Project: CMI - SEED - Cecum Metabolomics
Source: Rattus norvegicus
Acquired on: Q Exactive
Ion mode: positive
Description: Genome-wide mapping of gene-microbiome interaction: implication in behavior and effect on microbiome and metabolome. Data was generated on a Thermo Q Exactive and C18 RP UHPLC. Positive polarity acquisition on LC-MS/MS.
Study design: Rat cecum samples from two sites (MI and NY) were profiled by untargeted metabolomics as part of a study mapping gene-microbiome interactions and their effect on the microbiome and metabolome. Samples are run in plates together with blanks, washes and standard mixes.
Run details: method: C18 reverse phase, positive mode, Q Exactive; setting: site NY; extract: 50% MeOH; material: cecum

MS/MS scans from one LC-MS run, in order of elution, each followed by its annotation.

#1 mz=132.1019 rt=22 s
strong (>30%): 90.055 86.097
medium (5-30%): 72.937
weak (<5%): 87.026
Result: C6H14NO2+; most likely C6H13NO2 as [M+H]+. No structure assigned. Class: Carboxylic acids and derivatives. Confidence 0.97.
Possible structures for C6H13NO2 [M+H]+ (probability): 0.05 2-(propan-2-ylamino)propanoic acid, CC(C)NC(C)C(=O)O | 0.05 Leucine, CC(C)CC(N)C(=O)O | 0.90 none of these

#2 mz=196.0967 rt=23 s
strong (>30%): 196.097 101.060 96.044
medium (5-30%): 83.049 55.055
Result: Composition C10H14NO3+; not identified further. Confidence 0.99.

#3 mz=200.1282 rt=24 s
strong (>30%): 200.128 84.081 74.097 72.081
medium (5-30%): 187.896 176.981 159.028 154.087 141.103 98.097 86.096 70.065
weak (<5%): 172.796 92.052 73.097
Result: Composition C10H18NO3+; not identified further. Confidence 0.99.

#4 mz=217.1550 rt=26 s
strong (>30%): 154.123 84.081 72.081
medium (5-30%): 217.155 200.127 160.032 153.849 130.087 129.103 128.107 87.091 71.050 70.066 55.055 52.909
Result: C10H21N2O3+; most likely C10H20N2O3 as [M+H]+. No structure assigned. Confidence 0.82.
Possible structures for C10H20N2O3 [M+H]+ (probability): 0.24 Valylvaline, CC(C)C(N)C(=O)NC(C(=O)O)C(C)C | 0.76 none of these

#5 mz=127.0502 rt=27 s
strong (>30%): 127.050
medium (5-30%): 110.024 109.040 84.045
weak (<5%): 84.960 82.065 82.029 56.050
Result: Putatively Thymine (C5H6N2O2, [M+H]+): Cc1cnc(O)nc1O. Class: Organoheterocyclic compounds > Diazines.

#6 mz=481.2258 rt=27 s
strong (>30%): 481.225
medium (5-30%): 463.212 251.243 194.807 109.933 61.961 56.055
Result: Unassigned.

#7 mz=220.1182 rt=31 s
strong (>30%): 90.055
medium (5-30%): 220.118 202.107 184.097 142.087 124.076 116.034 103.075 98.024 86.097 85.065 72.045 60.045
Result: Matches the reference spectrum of pantothenic acid. Formula C9H17NO5, ion [M+H]+, structure CC(C)(CO)C(O)C(=O)NCCC(=O)O.

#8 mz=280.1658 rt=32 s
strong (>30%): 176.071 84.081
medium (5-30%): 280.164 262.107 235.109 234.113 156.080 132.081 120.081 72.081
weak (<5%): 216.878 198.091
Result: Composition C14H22N3O3+; not identified further. Confidence 0.98.

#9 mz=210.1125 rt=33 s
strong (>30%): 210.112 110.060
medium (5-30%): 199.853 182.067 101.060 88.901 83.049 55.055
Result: Composition C11H16NO3+; not identified further. Confidence 0.99.
Possible structures for C11H15NO3 [M+H]+ (probability): 0.06 5-(4-methyl-2-oxo-1-pyridinyl)pentanoic acid, Cc1ccn(CCCCC(=O)O)c(=O)c1 | 0.04 5-(3-methyl-2-oxo-1-pyridinyl)pentanoic acid, Cc1cccn(CCCCC(=O)O)c1=O | 0.90 none of these

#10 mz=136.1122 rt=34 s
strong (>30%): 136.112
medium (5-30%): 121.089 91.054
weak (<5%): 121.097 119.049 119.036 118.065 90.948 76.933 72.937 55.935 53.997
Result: Composition C9H14N+; not identified further. Confidence 1.00.

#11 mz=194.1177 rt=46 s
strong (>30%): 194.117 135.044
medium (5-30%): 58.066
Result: C11H16NO2+; most likely C11H15NO2 as [M+H]+. No structure assigned. Confidence 0.93.
Possible structures for C11H15NO2 [M+H]+ (probability): 0.11 1,3-Benzodioxolylbutanamine, CCC(N)Cc1ccc2c(c1)OCO2 | 0.06 3-[[ethyl(methyl)amino]methyl]benzoic acid, CCN(C)Cc1cccc(C(=O)O)c1 | 0.05 CNC(C)Cc1cccc(C(=O)O)c1 (in silico) | 0.78 none of these

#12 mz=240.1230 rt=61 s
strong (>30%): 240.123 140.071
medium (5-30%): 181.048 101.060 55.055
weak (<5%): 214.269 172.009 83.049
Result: Composition C12H18NO4+; not identified further. Confidence 0.99.
Possible structures for C12H17NO4 [M+H]+ (probability): 0.17 CCc1c(O)c(=O)ccn1CCCCC(=O)O (in silico) | 0.83 none of these

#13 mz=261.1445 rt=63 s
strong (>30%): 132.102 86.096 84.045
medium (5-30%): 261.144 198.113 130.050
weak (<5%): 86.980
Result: [M+H]+, C11H20N2O5, CC(C)CC(NC(=O)CCC(N)C(=O)O)C(=O)O, gamma-Glutamylleucine [level 2] Regioisomers cannot be ruled out by MS2. Class: Carboxylic acids and derivatives.

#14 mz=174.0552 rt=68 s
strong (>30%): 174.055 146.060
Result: C10H8NO2+; most likely C10H7NO2 as [M+H]+. No structure assigned. Confidence 0.94.
Possible structures for C10H7NO2 [M+H]+ (probability): 0.11 2-quinolinecarboxylic acid, O=C(O)c1ccc2ccccc2n1 | 0.04 N-Phenylmaleimide, O=C1C=CC(=O)N1c1ccccc1 | 0.03 isoquinolin-3-yl formate, O=COc1cc2ccccc2cn1 | 0.82 none of these

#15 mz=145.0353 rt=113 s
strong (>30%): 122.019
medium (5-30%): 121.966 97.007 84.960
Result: Not annotated.

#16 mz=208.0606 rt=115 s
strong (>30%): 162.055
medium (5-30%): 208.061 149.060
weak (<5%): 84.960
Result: C10H10NO4+; most likely C10H9NO4 as [M+H]+. No structure assigned. Confidence 0.91.

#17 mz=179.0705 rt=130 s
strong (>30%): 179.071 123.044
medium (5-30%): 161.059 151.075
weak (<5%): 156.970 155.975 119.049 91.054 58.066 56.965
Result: Composition C10H11O3+; not identified further. Confidence 1.00.

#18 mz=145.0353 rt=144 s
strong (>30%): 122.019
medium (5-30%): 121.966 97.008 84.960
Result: Unassigned.
